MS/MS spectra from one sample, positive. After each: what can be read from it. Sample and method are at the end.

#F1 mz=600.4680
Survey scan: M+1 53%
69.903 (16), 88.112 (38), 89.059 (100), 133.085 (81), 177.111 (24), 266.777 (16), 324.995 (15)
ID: The ion is C30H66NO10+. Likely class: Organooxygen compounds. Retention 19.6 min. CE 30.
Fragment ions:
- 89.059: C4H9O2+
- 133.085: C6H13O3+
- 177.111: C8H17O4+

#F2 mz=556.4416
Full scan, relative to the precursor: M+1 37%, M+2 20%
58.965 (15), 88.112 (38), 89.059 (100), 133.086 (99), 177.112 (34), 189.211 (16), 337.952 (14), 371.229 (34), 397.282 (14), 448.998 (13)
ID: The ion is C28H62NO9+. Likely class: Organooxygen compounds. Retention 19.6 min. CE 30.
Fragment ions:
- 89.059: C4H9O2+
- 133.086: C6H13O3+
- 177.112: C8H17O4+

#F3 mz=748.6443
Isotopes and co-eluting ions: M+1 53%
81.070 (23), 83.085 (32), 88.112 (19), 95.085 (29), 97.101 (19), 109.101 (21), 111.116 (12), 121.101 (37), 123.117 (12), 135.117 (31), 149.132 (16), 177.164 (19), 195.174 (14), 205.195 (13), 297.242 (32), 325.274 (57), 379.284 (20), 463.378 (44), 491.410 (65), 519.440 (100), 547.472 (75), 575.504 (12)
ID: The ion is C46H86NO6+. Likely class: Glycerolipids. Retention 19.6 min. CE 30.
Fragment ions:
- 81.070: C6H9+
- 83.085: C6H11+
- 95.085: C7H11+
- 97.101: C7H13+
- 109.101: C8H13+
- 111.116: C8H15+
- 121.101: C9H13+
- 123.117: C9H15+
- 135.117: C10H15+
- 149.132: C11H17+
- 177.164: C13H21+
- 195.174: C13H23O+
- 205.195: C15H25+
- 297.242: C18H33O3+
- 325.274: C20H37O3+
- 379.284: C23H39O4+
- 463.378: C29H51O4+
- 491.410: C31H55O4+
- 519.440: C33H59O4+
- 547.472: C35H63O4+
- 575.504: C37H67O4+

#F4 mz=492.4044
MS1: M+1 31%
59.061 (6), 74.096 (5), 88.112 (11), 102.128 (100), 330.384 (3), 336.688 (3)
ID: Best ion formula, uncertain: C30H54NO4+. Retention 19.6 min. CE 30.
Fragment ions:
- 74.096: C4H12N+
- 88.112: C5H14N+
- 102.128: C6H16N+

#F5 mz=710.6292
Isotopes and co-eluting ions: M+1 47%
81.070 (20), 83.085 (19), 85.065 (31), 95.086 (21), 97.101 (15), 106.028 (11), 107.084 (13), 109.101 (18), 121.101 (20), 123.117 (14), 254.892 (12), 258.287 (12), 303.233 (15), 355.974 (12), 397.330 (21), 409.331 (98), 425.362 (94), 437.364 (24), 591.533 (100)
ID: Best ion formula, uncertain: C43H84NO6+. Retention 19.6 min. CE 30.
Fragment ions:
- 81.070: C6H9+
- 83.085: C6H11+
- 85.065: C5H9O+
- 95.086: C7H11+
- 97.101: C7H13+
- 109.101: C8H13+
- 121.101: C9H13+
- 123.117: C9H15+
- 397.330: C24H45O4+
- 409.331: C25H45O4+
- 425.362: C26H49O4+
- 591.533: C38H71O4+

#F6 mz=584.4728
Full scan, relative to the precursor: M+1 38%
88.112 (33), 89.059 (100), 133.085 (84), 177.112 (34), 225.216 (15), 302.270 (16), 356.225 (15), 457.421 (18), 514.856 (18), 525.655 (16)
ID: The ion is C30H66NO9+. Retention 19.7 min. CE 30.
Fragment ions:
- 89.059: C4H9O2+
- 133.085: C6H13O3+
- 177.112: C8H17O4+

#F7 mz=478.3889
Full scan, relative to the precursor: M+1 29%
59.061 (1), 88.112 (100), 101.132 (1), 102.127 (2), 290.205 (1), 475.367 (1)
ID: The ion is C29H52NO4+. Retention 19.7 min. CE 30.
Fragment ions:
- 88.112: C5H14N+

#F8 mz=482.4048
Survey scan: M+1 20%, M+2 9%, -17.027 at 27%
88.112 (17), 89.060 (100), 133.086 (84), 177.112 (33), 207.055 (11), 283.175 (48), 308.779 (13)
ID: C25H56NO7+; most likely C25H52O7 as [M+NH4]+. No structure assigned. Likely class: Organooxygen compounds. Retention 19.7 min. CE 30.
Possible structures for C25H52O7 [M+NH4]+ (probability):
- CCCCCCCCCCCCCOCCOCCOCCOCCOCCOCCO (0.28)
- CCCCCCCCCCCC(C)OCCOCCOCCOCCOCCOCCO (in silico) (0.06)
- not listed (0.66)
Fragment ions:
- 283.175: C12H27O7+

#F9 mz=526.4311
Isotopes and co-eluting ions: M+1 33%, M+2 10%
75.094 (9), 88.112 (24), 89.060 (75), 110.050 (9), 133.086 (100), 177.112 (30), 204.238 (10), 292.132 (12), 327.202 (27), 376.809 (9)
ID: The ion is C27H60NO8+. Likely class: Organooxygen compounds. Retention 19.7 min. CE 30.

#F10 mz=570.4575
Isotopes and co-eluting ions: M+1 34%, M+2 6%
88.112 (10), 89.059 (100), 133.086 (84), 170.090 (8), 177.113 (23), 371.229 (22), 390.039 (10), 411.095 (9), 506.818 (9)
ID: C29H64NO9+; most likely C29H60O9 as [M+NH4]+. No structure assigned. Likely class: Organooxygen compounds. Retention 19.7 min. CE 30.
Possible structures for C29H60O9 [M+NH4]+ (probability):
- CCCCCCCCCCCC(C)OCCOCCOCCOCCOCCOCCOCCOCCO (0.26)
- CCCCCCCCCCCCCOCCOCCOCCOCCOCCOCCOCCOCCO (0.14)
- CCCCCCCCCCC(CC)OCCOCCOCCOCCOCCOCCOCCOCCO (in silico) (0.04)
- CCCCCCC(CCCCCC)OCCOCCOCCOCCOCCOCCOCCOCCO (in silico) (0.03)
- not listed (0.53)
Fragment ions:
- 89.059: C4H9O2+
- 133.086: C6H13O3+
- 177.113: C8H17O4+

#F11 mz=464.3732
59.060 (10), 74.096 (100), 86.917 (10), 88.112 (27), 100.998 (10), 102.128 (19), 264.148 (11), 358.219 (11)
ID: The ion is C28H50NO4+. Retention 19.7 min. CE 30.
Fragment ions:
- 74.096: C4H12N+
- 88.112: C5H14N+
- 102.128: C6H16N+

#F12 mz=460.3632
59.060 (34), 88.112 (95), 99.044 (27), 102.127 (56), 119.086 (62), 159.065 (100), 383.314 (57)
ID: The ion is C25H50NO6+. Retention 19.7 min. CE 30.
Fragment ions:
- 99.044: C5H7O2+
- 119.086: C9H11+
- 159.065: C7H11O4+
- 383.314: C23H43O4+

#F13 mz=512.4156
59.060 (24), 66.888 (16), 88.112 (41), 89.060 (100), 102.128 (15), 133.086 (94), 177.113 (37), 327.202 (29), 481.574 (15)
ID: The ion is C26H58NO8+. Likely class: Organooxygen compounds. Retention 19.7 min. CE 30.
Fragment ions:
- 89.060: C4H9O2+
- 133.086: C6H13O3+
- 177.113: C8H17O4+
- 327.202: C14H31O8+

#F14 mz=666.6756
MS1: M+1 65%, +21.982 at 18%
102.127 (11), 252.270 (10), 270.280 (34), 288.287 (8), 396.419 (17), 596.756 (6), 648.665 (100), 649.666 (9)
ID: C43H88NO3+; most likely C43H87NO3 as [M+H]+. No structure assigned. Likely class: Sphingolipids. Retention 19.7 min. CE 30.
Fragment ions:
- 102.127: C6H16N+
- 396.419: C26H54NO+
- 648.665: C43H86NO2+

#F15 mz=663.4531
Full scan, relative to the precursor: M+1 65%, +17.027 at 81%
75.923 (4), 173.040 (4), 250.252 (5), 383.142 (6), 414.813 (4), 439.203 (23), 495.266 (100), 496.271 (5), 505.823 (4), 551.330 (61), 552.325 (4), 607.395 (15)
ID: [M+H]+ of Tris(2,4-di-tert-butylphenyl)phosphate (C42H63O4P); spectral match. CC(C)(C)c1ccc(OP(=O)(Oc2ccc(C(C)(C)C)cc2C(C)(C)C)Oc2ccc(C(C)(C)C)cc2C(C)(C)C)c(C(C)(C)C)c1. Retention 19.7 min. CE 30.
Fragment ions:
- 439.203: C26H32O4P+
- 495.266: C30H40O4P+

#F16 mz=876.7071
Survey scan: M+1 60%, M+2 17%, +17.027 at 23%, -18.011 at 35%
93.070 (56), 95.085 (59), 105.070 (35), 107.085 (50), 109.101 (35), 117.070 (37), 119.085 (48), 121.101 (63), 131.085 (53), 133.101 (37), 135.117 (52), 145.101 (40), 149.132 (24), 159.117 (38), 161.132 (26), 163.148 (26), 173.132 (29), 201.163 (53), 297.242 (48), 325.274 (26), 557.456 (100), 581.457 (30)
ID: [M+NH4]+ of TG 53:9, C56H90O6 (rule-based lipid annotation). Only the total of carbons and double bonds is known. Retention 19.7 min. CE 30.
Fragment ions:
- 93.070: C7H9+
- 95.085: C7H11+
- 105.070: C8H9+
- 107.085: C8H11+
- 109.101: C8H13+
- 117.070: C9H9+
- 119.085: C9H11+
- 121.101: C9H13+
- 131.085: C10H11+
- 133.101: C10H13+
- 135.117: C10H15+
- 145.101: C11H13+
- 149.132: C11H17+
- 159.117: C12H15+
- 161.132: C12H17+
- 163.148: C12H19+
- 173.132: C13H17+
- 201.163: C15H21+
- 297.242: C18H33O3+
- 325.274: C20H37O3+
- 557.456: C36H61O4+
- 581.457: C38H61O4+

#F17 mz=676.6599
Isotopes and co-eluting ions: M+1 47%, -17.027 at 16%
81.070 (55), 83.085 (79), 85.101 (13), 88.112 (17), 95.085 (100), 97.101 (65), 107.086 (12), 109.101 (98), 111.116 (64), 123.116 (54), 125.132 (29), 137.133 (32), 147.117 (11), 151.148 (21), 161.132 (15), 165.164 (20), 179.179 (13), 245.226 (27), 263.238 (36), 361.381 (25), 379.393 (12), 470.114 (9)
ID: The ion is C44H86NO3+. Retention 19.7 min. CE 30.
Fragment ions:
- 81.070: C6H9+
- 83.085: C6H11+
- 85.101: C6H13+
- 95.085: C7H11+
- 97.101: C7H13+
- 107.086: C8H11+
- 109.101: C8H13+
- 111.116: C8H15+
- 123.116: C9H15+
- 125.132: C9H17+
- 137.133: C10H17+
- 147.117: C11H15+
- 151.148: C11H19+
- 161.132: C12H17+
- 165.164: C12H21+
- 179.179: C13H23+
- 245.226: C18H29+
- 361.381: C26H49+
- 379.393: C26H51O+

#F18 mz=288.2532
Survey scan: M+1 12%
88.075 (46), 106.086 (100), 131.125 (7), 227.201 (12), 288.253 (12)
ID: [M+H]+ of C16H33NO3: Lauryl diethanolamide, CCCCCCCCCCCC(=O)N(CCO)CCO, or an isomer much like it. Likely class: Fatty Acyls. Retention 19.7 min. CE 30.
Possible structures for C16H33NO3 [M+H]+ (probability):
- Lauryl diethanolamide, CCCCCCCCCCCC(=O)N(CCO)CCO (0.16)
- not listed (0.84)
Fragment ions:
- 88.075: C4H10NO+
- 106.086: C4H12NO2+
- 227.201: C14H27O2+
- 288.253: C16H34NO3+ (precursor)

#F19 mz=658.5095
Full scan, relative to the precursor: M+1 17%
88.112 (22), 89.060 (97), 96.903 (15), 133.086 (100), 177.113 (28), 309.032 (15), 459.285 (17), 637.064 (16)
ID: The ion is C33H72NO11+. Likely class: Organooxygen compounds. Retention 19.7 min. CE 30.
Fragment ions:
- 89.060: C4H9O2+
- 133.086: C6H13O3+
- 177.113: C8H17O4+

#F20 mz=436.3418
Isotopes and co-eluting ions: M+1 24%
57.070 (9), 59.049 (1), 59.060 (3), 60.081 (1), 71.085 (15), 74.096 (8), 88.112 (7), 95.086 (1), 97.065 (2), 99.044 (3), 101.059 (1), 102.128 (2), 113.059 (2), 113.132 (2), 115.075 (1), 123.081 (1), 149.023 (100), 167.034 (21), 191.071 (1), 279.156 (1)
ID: C26H46NO4+; most likely C26H42O4 as [M+NH4]+. No structure assigned. Retention 19.7 min. CE 30.
Fragment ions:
- 57.070: C4H9+
- 71.085: C5H11+
- 149.023: C8H5O3+
- 167.034: C8H7O4+

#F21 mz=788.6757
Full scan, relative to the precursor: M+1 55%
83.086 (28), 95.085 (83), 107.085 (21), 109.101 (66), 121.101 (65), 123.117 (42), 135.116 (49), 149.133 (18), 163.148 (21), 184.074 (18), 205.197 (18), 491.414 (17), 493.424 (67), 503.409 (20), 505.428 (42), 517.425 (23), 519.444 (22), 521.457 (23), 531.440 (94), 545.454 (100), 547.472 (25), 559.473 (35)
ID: [M+NH4]+ of TG 46:4, C49H86O6 (rule-based lipid annotation). Retention 19.7 min. CE 30.
Fragment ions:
- 83.086: C6H11+
- 95.085: C7H11+
- 107.085: C8H11+
- 109.101: C8H13+
- 121.101: C9H13+
- 123.117: C9H15+
- 135.116: C10H15+
- 149.133: C11H17+
- 163.148: C12H19+
- 493.424: C31H57O4+
- 503.409: C32H55O4+
- 517.425: C33H57O4+
- 521.457: C33H61O4+
- 531.440: C34H59O4+
- 545.454: C35H61O4+
- 547.472: C35H63O4+

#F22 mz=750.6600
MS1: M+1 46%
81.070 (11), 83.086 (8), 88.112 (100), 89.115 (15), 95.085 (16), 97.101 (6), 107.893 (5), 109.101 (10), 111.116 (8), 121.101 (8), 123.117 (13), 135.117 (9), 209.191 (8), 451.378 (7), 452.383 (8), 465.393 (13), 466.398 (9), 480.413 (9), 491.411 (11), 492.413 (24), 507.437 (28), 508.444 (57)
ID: The ion is C46H88NO6+. Likely class: Glycerolipids. Retention 19.7 min. CE 30.
Fragment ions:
- 81.070: C6H9+
- 83.086: C6H11+
- 95.085: C7H11+
- 97.101: C7H13+
- 109.101: C8H13+
- 111.116: C8H15+
- 121.101: C9H13+
- 123.117: C9H15+
- 135.117: C10H15+
- 451.378: C28H51O4+
- 465.393: C29H53O4+

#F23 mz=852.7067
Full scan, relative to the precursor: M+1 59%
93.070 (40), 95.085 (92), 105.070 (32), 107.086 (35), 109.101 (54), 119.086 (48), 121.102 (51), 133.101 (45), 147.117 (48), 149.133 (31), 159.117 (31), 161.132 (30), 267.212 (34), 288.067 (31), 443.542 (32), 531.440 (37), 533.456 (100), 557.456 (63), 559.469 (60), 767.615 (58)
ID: Best ion formula, uncertain: C54H94NO6+. Retention 19.7 min. CE 30.
Fragment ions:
- 93.070: C7H9+
- 95.085: C7H11+
- 105.070: C8H9+
- 107.086: C8H11+
- 109.101: C8H13+
- 119.086: C9H11+
- 121.102: C9H13+
- 133.101: C10H13+
- 147.117: C11H15+
- 159.117: C12H15+
- 161.132: C12H17+
- 531.440: C34H59O4+
- 533.456: C34H61O4+
- 557.456: C36H61O4+
- 559.469: C36H63O4+
- 767.615: C49H83O6+

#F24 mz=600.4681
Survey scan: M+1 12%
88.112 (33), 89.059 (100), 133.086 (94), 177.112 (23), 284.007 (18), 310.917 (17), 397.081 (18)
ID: The ion is C30H66NO10+. Likely class: Organooxygen compounds. Retention 19.7 min. CE 30.
Fragment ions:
- 89.059: C4H9O2+
- 133.086: C6H13O3+
- 177.112: C8H17O4+

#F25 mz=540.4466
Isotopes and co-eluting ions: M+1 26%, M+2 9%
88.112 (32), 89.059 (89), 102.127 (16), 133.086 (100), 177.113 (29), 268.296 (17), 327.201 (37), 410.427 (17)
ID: The ion is C28H62NO8+. Retention 19.7 min. CE 30.
Fragment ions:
- 327.201: C14H31O8+

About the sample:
Organism or sample type: Caenorhabditis elegans
Mass spectrometer: Thermo Orbitrap ID-X Tribrid
Study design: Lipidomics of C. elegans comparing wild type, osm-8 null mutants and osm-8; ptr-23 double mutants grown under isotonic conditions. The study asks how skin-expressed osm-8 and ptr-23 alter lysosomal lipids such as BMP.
This injection: method: positive mode lipidomics, C18; medium: NGM plates with OP50, 51 mM NaCl; time: day 1 adult; material: whole worms (day 1 adults); genotype: osm-8(dr170) ptr-23(dr180) double mutant
Project: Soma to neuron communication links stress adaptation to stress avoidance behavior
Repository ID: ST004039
